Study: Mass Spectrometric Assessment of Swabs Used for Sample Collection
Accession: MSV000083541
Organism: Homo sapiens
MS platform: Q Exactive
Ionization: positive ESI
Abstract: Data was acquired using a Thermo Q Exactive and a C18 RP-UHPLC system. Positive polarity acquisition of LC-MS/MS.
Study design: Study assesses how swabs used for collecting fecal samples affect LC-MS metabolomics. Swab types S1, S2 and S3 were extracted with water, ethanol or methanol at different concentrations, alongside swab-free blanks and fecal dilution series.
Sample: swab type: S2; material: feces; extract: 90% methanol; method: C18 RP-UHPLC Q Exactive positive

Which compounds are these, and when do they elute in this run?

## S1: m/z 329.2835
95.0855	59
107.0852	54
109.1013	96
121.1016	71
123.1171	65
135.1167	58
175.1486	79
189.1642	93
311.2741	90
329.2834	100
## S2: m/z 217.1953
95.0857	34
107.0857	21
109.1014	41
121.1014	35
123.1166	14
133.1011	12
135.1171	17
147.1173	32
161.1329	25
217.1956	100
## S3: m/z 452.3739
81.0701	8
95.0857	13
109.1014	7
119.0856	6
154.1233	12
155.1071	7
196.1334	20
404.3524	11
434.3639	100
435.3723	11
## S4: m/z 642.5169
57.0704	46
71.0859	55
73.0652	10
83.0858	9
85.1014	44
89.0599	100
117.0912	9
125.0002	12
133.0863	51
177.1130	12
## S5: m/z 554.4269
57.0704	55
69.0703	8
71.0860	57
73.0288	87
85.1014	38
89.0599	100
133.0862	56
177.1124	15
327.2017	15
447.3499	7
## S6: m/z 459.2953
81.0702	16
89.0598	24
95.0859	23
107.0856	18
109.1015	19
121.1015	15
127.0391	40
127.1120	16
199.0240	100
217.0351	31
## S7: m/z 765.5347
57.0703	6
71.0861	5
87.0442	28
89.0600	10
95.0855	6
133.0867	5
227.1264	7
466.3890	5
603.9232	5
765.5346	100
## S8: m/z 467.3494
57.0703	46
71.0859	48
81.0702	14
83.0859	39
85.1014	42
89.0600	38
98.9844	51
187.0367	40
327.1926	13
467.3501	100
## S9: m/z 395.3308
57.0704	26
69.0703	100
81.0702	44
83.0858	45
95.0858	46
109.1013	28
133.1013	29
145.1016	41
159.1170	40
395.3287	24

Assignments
S1 (329.2835): Ion formula C23H37O+; adduct and structure open. RT = 9.0 min.
Peak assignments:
- 329.2834: C23H37O+ (precursor)
- 311.2741: C23H35+ (loss of H2O)
- 189.1642: C14H21+ (loss of C9H16O)
- 175.1486: C13H19+ (loss of C10H18O)
- 135.1167: C10H15+ (loss of C13H22O)
- 123.1171: C9H15+
- 121.1016: C9H13+
- 109.1013: C8H13+
- 107.0852: C8H11+
- 95.0855: C7H11+
S2 (217.1953): Ion formula C16H25+; adduct and structure open. RT = 9.0 min.
Peak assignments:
- 217.1956: C16H25+ (precursor)
- 161.1329: C12H17+ (loss of C4H8)
- 147.1173: C11H15+ (loss of C5H10)
- 135.1171: C10H15+ (loss of C6H10)
- 133.1011: C10H13+ (loss of C6H12)
- 123.1166: C9H15+ (loss of C7H10)
- 121.1014: C9H13+ (loss of C7H12)
- 109.1014: C8H13+ (loss of C8H12)
- 107.0857: C8H11+ (loss of C8H14)
- 95.0857: C7H11+ (loss of C9H14)
S3 (452.3739): Ion formula C27H50NO4+; adduct and structure open. (p = 1.00). RT = 9.0 min.
Peak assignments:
- 435.3723: C27H49NO3+•
- 434.3639: C27H48NO3+ (loss of H2O)
- 404.3524: C26H46NO2+ (loss of CH4O2)
- 196.1334: C11H18NO2+
- 155.1071: C9H15O2+
- 154.1233: C9H16NO+
- 119.0856: C9H11+
- 109.1014: C8H13+
- 95.0857: C7H11+
- 81.0701: C6H9+
S4 (642.5169): C33H72NO10+; most likely C33H68O10 as [M+NH4]+. No structure assigned. Likely class: Organooxygen compounds. RT = 8.2 min.
Peak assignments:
- 177.1130: C8H17O4+
- 133.0863: C6H13O3+
- 117.0912: C6H13O2+
- 89.0599: C4H9O2+
- 85.1014: C6H13+
- 83.0858: C6H11+
- 73.0652: C4H9O+
- 71.0859: C5H11+
- 57.0704: C4H9+
Candidates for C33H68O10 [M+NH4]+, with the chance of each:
- 0.30 CCCCCCCCCCCCCCCOCCOCCOCCOCCOCCOCCOCCOCCOCCO
- 0.70 not listed
S5 (554.4269): C28H60NO9+; most likely C28H56O9 as [M+NH4]+. No structure assigned. (p = 0.97). RT = 7.8 min.
Peak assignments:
- 327.2017: C14H31O8+
- 177.1124: C8H17O4+
- 133.0862: C6H13O3+
- 89.0599: C4H9O2+
- 85.1014: C6H13+
- 73.0288: C3H5O2+
- 71.0860: C5H11+
- 69.0703: C5H9+
- 57.0704: C4H9+
Candidates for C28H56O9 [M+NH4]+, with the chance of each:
- 0.25 CCCCCCCCCCCCCC(=O)OCCOCCOCCOCCOCCOCCOCCO
- 0.75 not listed
S6 (459.2953): C24H43O8+; most likely C24H42O8 as [M+H]+. No structure assigned. Likely class: Carboxylic acids and derivatives. (p = 0.92). RT = 8.1 min.
Peak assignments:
- 217.0351: C8H9O7+
- 199.0240: C8H7O6+
- 127.1120: C8H15O+
- 127.0391: C6H7O3+
- 121.1015: C9H13+
- 109.1015: C8H13+
- 107.0856: C8H11+
- 95.0859: C7H11+
- 89.0598: C4H9O2+
- 81.0702: C6H9+
Candidates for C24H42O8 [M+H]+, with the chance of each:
- 0.05 tetrabutyl butane-1,2,3,4-tetracarboxylate, CCCCOC(=O)CC(C(=O)OCCCC)C(CC(=O)OCCCC)C(=O)OCCCC
- 0.05 tetrakis(2-methylpropyl) butane-1,2,3,4-tetracarboxylate, CC(C)COC(=O)CC(C(=O)OCC(C)C)C(CC(=O)OCC(C)C)C(=O)OCC(C)C
- 0.90 not listed
S7 (765.5347): C38H78NaO13+; most likely C38H78O13 as [M+Na]+. No structure assigned. Likely class: Organooxygen compounds. This ion alone may not settle the call. (p = 0.91). RT = 7.4 min.
Peak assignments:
- 765.5346: C38H78NaO13+ (precursor)
- 227.1264: C10H20NaO4+
- 133.0867: C6H13O3+
- 95.0855: C7H11+
- 89.0600: C4H9O2+
- 87.0442: C4H7O2+
- 71.0861: C5H11+
- 57.0703: C4H9+
S8 (467.3494): Ion formula C29H48NaO3+; adduct and structure open. This ion alone may not settle the call. RT = 8.5 min.
Peak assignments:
- 467.3501: C29H48NaO3+ (precursor)
- 327.1926: C19H28NaO3+ (loss of C10H20)
- 187.0367: C9H8NaO3+
- 85.1014: C6H13+
- 83.0859: C6H11+
- 81.0702: C6H9+
- 71.0859: C5H11+
- 57.0703: C4H9+
S9 (395.3308): Ion formula C28H43O+; adduct and structure open. Likely class: Steroids and steroid derivatives. (p = 1.00). RT = 8.8 min.
Peak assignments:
- 395.3287: C28H43O+ (precursor)
- 159.1170: C12H15+
- 145.1016: C11H13+
- 133.1013: C10H13+
- 109.1013: C8H13+
- 95.0858: C7H11+
- 83.0858: C6H11+
- 81.0702: C6H9+
- 69.0703: C5H9+
- 57.0704: C4H9+
Candidates, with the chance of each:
- 0.11 Cerevisterol, CC(C)C(C)C=CC(C)C1CCC2C3=CC(O)C4(O)CC(O)CCC4(C)C3CCC21C as [M+H-2H2O]+
- 0.10 CC(C)=C(C)C=CC(C)C1CCC2C3=CC=C4CC(O)CCC4(C)C3CCC21C as [M+H]+
- 0.08 CC(C)=C(C)C=CC(C)C1CCC2C3=CC=C4CCCC(O)C4(C)C3CCC21C as [M+H]+
- 0.71 not listed
